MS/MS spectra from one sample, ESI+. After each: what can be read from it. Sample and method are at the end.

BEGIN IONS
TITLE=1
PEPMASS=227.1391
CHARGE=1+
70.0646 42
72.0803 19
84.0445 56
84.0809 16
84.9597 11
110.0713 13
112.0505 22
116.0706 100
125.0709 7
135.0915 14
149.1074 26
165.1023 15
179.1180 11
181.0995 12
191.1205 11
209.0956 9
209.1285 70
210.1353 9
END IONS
Unassigned. Retention time: 21 s.

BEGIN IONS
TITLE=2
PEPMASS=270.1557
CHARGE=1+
70.0654 8 C4H8N+
84.0809 10 C5H10N+
85.0284 10 C4H5O2+
86.0965 6 C5H12N+
98.0599 5 C5H8NO+
130.0865 5 C6H12NO2+
136.0618 6 C5H6N5+
156.0769 10 C6H10N3O2+
165.1022 12 C9H13N2O+
193.0972 100 C10H13N2O2+ loss of CH7N3O
194.1006 6
210.1239 8 C10H16N3O2+ loss of CH4N2O
211.1079 16 C10H15N2O3+ loss of CH5N3
219.0172 6
235.1192 23 C11H15N4O2+ loss of H2O + NH3
252.1454 84 C11H18N5O2+ loss of H2O
253.1490 7
270.1559 60 C11H20N5O3+ (precursor)
END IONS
C11H20N5O3+; most likely C11H19N5O3 as [M+H]+. No structure assigned. (p = 0.88). Retention time: 25 s.
Candidates for C11H19N5O3 [M+H]+, with the chance of each: N=C(N)NCCCC1NC(=O)C2(O)CCCN2C1=O (in silico), p=16%; N=C(N)NCCCC1(O)NC(=O)C2CCCN2C1=O (in silico), p=3%; not listed, p=81%

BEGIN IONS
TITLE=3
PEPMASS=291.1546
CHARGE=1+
72.0810 5 C4H10N+
84.0808 3
86.0965 13 C5H12N+
88.0393 6 C3H6NO2+
98.0965 6 C6H12N+
100.0756 3
128.1069 4 C7H14NO+
130.1226 11 C7H16NO+
136.0619 5
144.1019 100 C7H14NO2+
144.1381 3
145.1055 3
152.0567 4
157.1334 5 C8H17N2O+
173.1289 2
174.0389 3
185.1280 2
291.1569 5 C12H23N2O6+ (precursor)
END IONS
C12H23N2O6+; most likely C12H22N2O6 as [M+H]+. No structure assigned. Likely class: Carboxylic acids and derivatives. (p = 0.94). Retention time: 26 s.

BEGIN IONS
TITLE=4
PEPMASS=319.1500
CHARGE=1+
72.0810 47 C4H10N+
84.0445 8 C4H6NO+
84.0809 7 C5H10N+
86.0965 23 C5H12N+
88.0394 5 C3H6NO2+
98.0964 8 C6H12N+
102.0550 9 C4H8NO2+
110.0713 28
118.0862 27 C5H12NO2+
128.1069 10 C7H14NO+
144.1019 100 C7H14NO2+
144.1383 9 C8H18NO+
155.0815 16 C7H11N2O2+
158.1176 5 C8H16NO2+
158.1540 10 C9H20NO+
171.1492 8 C9H19N2O+
173.0920 10 C7H13N2O3+
173.1284 8 C8H17N2O2+
END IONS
C13H23N2O7+; most likely C13H22N2O7 as [M+H]+. No structure assigned. Likely class: Carboxylic acids and derivatives. (p = 0.99). Retention time: 30 s.

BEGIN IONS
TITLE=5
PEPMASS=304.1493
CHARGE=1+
70.0653 11 C4H8N+
72.0810 100 C4H10N+
84.0445 25 C4H6NO+
84.0809 20 C5H10N+
86.0965 87 C5H12N+
118.0862 72 C5H12NO2+
129.1021 28 C6H13N2O+
130.1226 14 C7H16NO+
141.0658 17 C6H9N2O2+
143.1179 91 C7H15N2O+
144.1016 11 C7H14NO2+
157.1335 17 C8H17N2O+
169.0611 20 C7H9N2O3+
171.1129 18 C8H15N2O2+
175.1074 22 C7H15N2O3+
240.1344 13 C11H18N3O3+ loss of CH2O2 + H2O
263.9045 18
286.0321 19
END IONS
C12H22N3O6+; most likely C12H21N3O6 as [M+H]+. No structure assigned. (p = 0.96). Retention time: 30 s.

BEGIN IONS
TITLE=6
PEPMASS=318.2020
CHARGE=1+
72.0811 35 C4H10N+
84.0809 85 C5H10N+
86.0965 47 C5H12N+
102.0550 15 C4H8NO2+
110.0713 32 C5H8N3+
118.0862 27 C5H12NO2+
128.1070 19 C7H14NO+
129.1022 14 C6H13N2O+
142.0863 100 C7H12NO2+
143.1179 23 C7H15N2O+
144.1019 23 C7H14NO2+
144.1384 12 C8H18NO+
155.0816 17 C7H11N2O2+
173.0922 21 C7H13N2O3+
187.1077 17 C8H15N2O3+
201.0870 13 C8H13N2O4+
205.1182 16 C8H17N2O4+
318.2018 27 C14H28N3O5+ (precursor)
END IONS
C14H28N3O5+; most likely C14H27N3O5 as [M+H]+. No structure assigned. (p = 0.99). Retention time: 31 s.

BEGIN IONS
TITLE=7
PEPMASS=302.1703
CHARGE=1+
60.0448 14 C2H6NO+
70.0654 100 C4H8N+
72.0810 20 C4H10N+
84.0808 17 C5H10N+
86.0965 16 C5H12N+
128.1069 13 C7H14NO+
129.1022 8 C6H13N2O+
130.0864 6 C6H12NO2+
145.0494 16 C6H9O4+
157.0972 69 C7H13N2O2+
162.0763 19 C6H12NO4+
171.0762 7 C7H11N2O3+
185.0919 44 C8H13N2O3+
189.0868 8 C7H13N2O4+
202.1073 65 C9H16NO4+
215.1391 75 C10H19N2O3+ loss of C3H5NO2
220.0604 15
302.1689 12 C13H24N3O5+ (precursor)
END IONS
C13H24N3O5+; most likely C13H23N3O5 as [M+H]+. No structure assigned. Likely class: Carboxylic acids and derivatives. (p = 0.94). Retention time: 31 s.

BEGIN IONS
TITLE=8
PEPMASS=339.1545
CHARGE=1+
70.0655 2
72.0811 2
84.0445 3
84.0809 19 C5H10N+
86.0966 4 C5H12N+
130.0863 100 C6H12NO2+
131.0896 4
136.0758 2
194.0812 4
275.8907 2
297.8734 5
315.8853 15
317.1024 2
320.8993 3
339.1581 3 C16H23N2O6+ (precursor)
END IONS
C16H23N2O6+; most likely C16H22N2O6 as [M+H]+. No structure assigned. Likely class: Carboxylic acids and derivatives. (p = 0.96). Retention time: 45 s.

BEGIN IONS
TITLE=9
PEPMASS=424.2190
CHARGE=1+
84.0810 8 C5H10N+
86.0964 8 C5H12N+
90.9766 24
110.0713 100 C5H8N3+
138.0660 5 C6H8N3O+
144.1017 89 C7H14NO2+
156.0764 7 C6H10N3O2+
166.0611 92 C7H8N3O2+
168.0772 5 C7H10N3O2+
220.9344 7
234.1236 52 C12H16N3O2+
235.1180 26
235.1553 8 C12H19N4O+
281.1605 28 C13H21N4O3+
309.1547 47 C14H21N4O4+
338.1025 20
360.8527 5
424.2215 7 C19H30N5O6+ (precursor)
END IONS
C19H30N5O6+; most likely C19H29N5O6 as [M+H]+. No structure assigned. (p = 0.95). Retention time: 49 s.

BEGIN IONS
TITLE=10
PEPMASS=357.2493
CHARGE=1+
70.0653 13 C4H8N+
84.0444 5 C4H6NO+
84.0809 10 C5H10N+
86.0964 15 C5H12N+
90.9764 7
102.0548 10 C4H8NO2+
116.0706 9 C5H10NO2+
129.1021 100 C6H13N2O+
132.1016 6 C6H14NO2+
141.1021 5 C7H13N2O+
148.0602 11 C5H10NO4+
169.0972 12 C8H13N2O2+
181.0972 7 C9H13N2O2+
209.0920 6
211.1077 25 C10H15N2O3+
220.9342 4
242.1862 15 C12H24N3O2+
357.2516 5 C17H33N4O4+ (precursor)
END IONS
C17H33N4O4+; most likely C17H32N4O4 as [M+H]+. No structure assigned. (p = 0.93). Retention time: 72 s.

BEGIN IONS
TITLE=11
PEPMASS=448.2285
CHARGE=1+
70.0654 15 C4H8N+
72.0811 14 C4H10N+
86.0965 18 C5H12N+
116.0705 100 C5H10NO2+
128.1068 23 C7H14NO+
157.1339 6 C8H17N2O+
167.1179 6 C9H15N2O+
173.0921 40 C7H13N2O3+
185.1283 33 C9H17N2O2+
195.1129 18 C10H15N2O2+
213.1237 23 C10H17N2O3+
249.1243 6
251.1028 9
269.1495 11 C13H21N2O4+
286.1756 6 C13H24N3O4+
328.1869 12 C15H26N3O5+
429.8537 12
430.8514 14
END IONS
C19H34N3O9+; most likely C19H33N3O9 as [M+H]+. No structure assigned. Likely class: Carboxylic acids and derivatives. (p = 0.92). Retention time: 77 s.

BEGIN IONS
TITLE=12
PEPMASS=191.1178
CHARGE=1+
56.9652 6
60.0448 6 C2H6NO+
84.9597 32
102.9702 8
110.0711 4
111.0440 5
123.9646 5
130.0651 100 C9H8N+ loss of C2H7NO
131.0684 5
132.0807 6 C9H10N+ loss of C2H5NO
151.0291 13
161.9579 8
169.0396 15
170.9634 5
174.0913 15 C11H12NO+ loss of NH3
174.1126 9
176.9545 5
191.1180 9 C11H15N2O+ (precursor)
END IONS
Ion formula C11H15N2O+; adduct and structure open. (p = 1.00). Retention time: 83 s.

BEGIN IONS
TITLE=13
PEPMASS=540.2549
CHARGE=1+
70.0652 18 C4H8N+
72.0811 21 C4H10N+
116.0706 66 C5H10NO2+
136.0758 30 C8H10NO+
150.0914 34 C9H12NO+
180.1019 20 C10H14NO2+
198.1122 31 C10H16NO3+
214.0868 21 C13H12NO2+
216.1230 75 C10H18NO4+
280.1175 41 C14H18NO5+
313.1538 100 C18H21N2O3+
315.1702 15 C18H23N2O3+
341.1498 64
343.1647 24 C19H23N2O4+
361.1759 59 C19H25N2O5+
371.1606 18
379.1869 19 C19H27N2O6+
456.2133 42 C24H30N3O6+ loss of CH8O4
END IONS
C25H38N3O10+; most likely C25H37N3O10 as [M+H]+. No structure assigned. Likely class: Carboxylic acids and derivatives. (p = 0.90). Retention time: 101 s.
Candidates for C25H37N3O10 [M+H]+, with the chance of each: CC(C)C(NCC(=O)C(O)C(O)C(O)CO)C(=O)NC(Cc1ccc(O)cc1)C(=O)N1CCCC1C(=O)O (in silico), p=11%; CC(C)C(NC(=O)C(Cc1ccc(O)cc1)NCC(=O)C(O)C(O)C(O)CO)C(=O)N1CCCC1C(=O)O (in silico), p=6%; not listed, p=83%

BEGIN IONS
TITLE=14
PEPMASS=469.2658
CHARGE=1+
70.0654 43 C4H8N+
72.0810 2
86.0963 2
114.0911 3
116.0706 22 C5H10NO2+
130.0863 26 C6H12NO2+
207.0794 3
213.1233 100 C10H17N2O3+
214.1264 8
229.1544 8 C11H21N2O3+
428.8530 8
END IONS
C22H37N4O7+; most likely C22H36N4O7 as [M+H]+. No structure assigned. (p = 0.94). Retention time: 121 s.

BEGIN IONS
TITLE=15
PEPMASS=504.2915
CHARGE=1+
70.0653 17 C4H8N+
86.0964 35 C5H12N+
89.0595 11 C4H9O2+
116.0704 23 C5H10NO2+
133.0855 9 C6H13O3+
164.1069 34 C10H14NO+
194.1176 21 C11H16NO2+
212.1274 55 C11H18NO3+
230.1385 100 C11H20NO4+
248.1484 18 C11H22NO5+
277.1903 67 C16H25N2O2+
305.1851 54
307.2008 17 C17H27N2O3+
325.2110 37 C17H29N2O4+
335.1942 11
343.2215 13 C17H31N2O5+
353.2074 14 C18H29N2O5+
420.2495 30 C22H34N3O5+ loss of CH8O4
END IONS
C23H42N3O9+; most likely C23H41N3O9 as [M+H]+. No structure assigned. Likely class: Carboxylic acids and derivatives. (p = 0.98). Retention time: 146 s.

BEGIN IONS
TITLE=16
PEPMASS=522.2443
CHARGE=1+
70.0654 100 C4H8N+
86.0965 33 C5H12N+
116.0705 24 C5H10NO2+
120.0806 79 C8H10N+
128.1069 19 C7H14NO+
198.0910 43 C13H12NO+
210.0912 31 C14H12NO+
213.1230 88 C10H17N2O3+
217.1334 17 C13H17N2O+
228.1015 60 C14H14NO2+
246.1118 37 C14H16NO3+
264.1224 71 C14H18NO4+
295.1432 96 C18H19N2O2+
325.1535 40 C19H21N2O3+
343.1647 81 C19H23N2O4+
438.2027 65 C24H28N3O5+ loss of CH8O4
468.2125 29 C25H30N3O6+ loss of 3 H2O
486.2236 69 C25H32N3O7+ loss of 2 H2O
END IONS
C25H36N3O9+; most likely C25H35N3O9 as [M+H]+. No structure assigned. Likely class: Carboxylic acids and derivatives. (p = 0.90). Retention time: 160 s.
Candidates for C25H35N3O9 [M+H]+, with the chance of each: O=C(CNC(Cc1ccccc1)C(=O)N1CCCC1C(=O)N1CCCC1C(=O)O)C(O)C(O)C(O)CO (in silico), p=14%; O=C(O)C1CCCN1C(=O)C1CCCN1C(=O)C(Cc1ccccc1)NCC1(O)OC(CO)C(O)C1O (in silico), p=4%; not listed, p=82%

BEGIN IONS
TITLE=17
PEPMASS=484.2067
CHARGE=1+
70.0654 6 C4H8N+
86.0965 3
87.0442 4
116.0705 29 C5H10NO2+
132.0806 9 C9H10N+
136.0757 23 C8H10NO+
178.0861 100 C10H12NO2+
179.0896 5
279.1330 2
341.1497 22 C19H21N2O4+
342.1546 2
END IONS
C25H30N3O7+; most likely C25H29N3O7 as [M+H]+. No structure assigned. Likely class: Carboxylic acids and derivatives. (p = 0.98). Retention time: 163 s.

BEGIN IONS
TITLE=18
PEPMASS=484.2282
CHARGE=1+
70.0654 10 C4H8N+
72.0810 44 C4H10N+
86.0965 16 C5H12N+
114.0913 100 C6H12NO+
120.0807 60 C8H10N+
162.0914 12 C10H12NO+
178.0863 19 C10H12NO2+
215.1542 8 C14H19N2+
216.1228 11 C10H18NO4+
219.1491 17 C13H19N2O+
223.1078 33 C11H15N2O3+
243.1498 11 C15H19N2O+
247.1439 13 C14H19N2O2+
261.1595 51 C15H21N2O2+
265.1174 9 C13H17N2O4+
271.1438 16 C16H19N2O2+
289.1540 22 C16H21N2O3+
364.1862 19 C18H26N3O5+
END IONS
C22H34N3O9+; most likely C22H33N3O9 as [M+H]+. No structure assigned. (p = 0.90). Retention time: 169 s.
Candidates for C22H33N3O9 [M+H]+, with the chance of each: CC(C)C(NC1OC(CO)C(O)C(O)C1O)C(=O)NC(Cc1ccccc1)C(=O)NCC(=O)O (in silico), p=13%; not listed, p=87%

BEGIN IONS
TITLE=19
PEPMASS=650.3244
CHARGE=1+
70.0654 5 C4H8N+
84.0445 6 C4H6NO+
86.0964 100 C5H12N+
128.1069 17 C7H14NO+
130.0498 29 C5H8NO3+
147.0763 71 C5H11N2O3+
201.1244 3
212.1284 7 C11H18NO3+
229.1191 3
230.1384 2
243.1332 6 C11H19N2O4+
260.1599 24 C11H22N3O4+
271.1282 21 C12H19N2O5+
279.1338 6 C14H19N2O4+
327.1542 5 C15H23N2O6+
355.1507 10 C16H23N2O7+
END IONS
C27H48N5O13+; most likely C27H47N5O13 as [M+H]+. No structure assigned. Likely class: Carboxylic acids and derivatives. (p = 0.97). Retention time: 170 s.

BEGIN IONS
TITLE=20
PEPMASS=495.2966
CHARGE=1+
70.0655 7 C4H8N+
72.0811 7 C4H10N+
84.0809 17 C5H10N+
86.0965 12 C5H12N+
98.0601 3 C5H8NO+
98.0965 8 C6H12N+
100.0757 21 C5H10NO+
112.1120 24 C7H14N+
129.1386 6 C7H17N2+
155.1179 16 C8H15N2O+
213.0913 3 C14H13O2+
225.0914 8 C15H13O2+
271.0956 5 C16H15O4+
421.2124 6 C25H29N2O4+ loss of C3H10N2
452.2553 7 C26H34N3O4+ loss of C2H5N
466.2695 21 C27H36N3O4+ loss of CH3N
478.2722 6 C28H36N3O4+ loss of NH3
495.2943 100 C28H39N4O4+ (precursor)
END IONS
C28H39N4O4+; most likely C28H38N4O4 as [M+H]+. No structure assigned. Likely class: Macrolactams. (p = 0.94). Retention time: 175 s.
Candidates for C28H38N4O4 [M+H]+, with the chance of each: O=C1CC2NCCCNCCCCN(CCCN1)C(=O)CCc1ccc(O)c(c1)Oc1ccc2cc1 (in silico), p=17%; O=C1CC2NCCCNCCCCN(CCCN1)C(=O)C(Cc1ccc(O)cc1)c1cc2ccc1O (in silico), p=3%; not listed, p=80%

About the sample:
Acquired on: Q Exactive
Study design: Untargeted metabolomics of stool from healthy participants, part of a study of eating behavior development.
Run type: blank
Method: C18 RP-UHPLC, Q Exactive, positive mode
Dataset: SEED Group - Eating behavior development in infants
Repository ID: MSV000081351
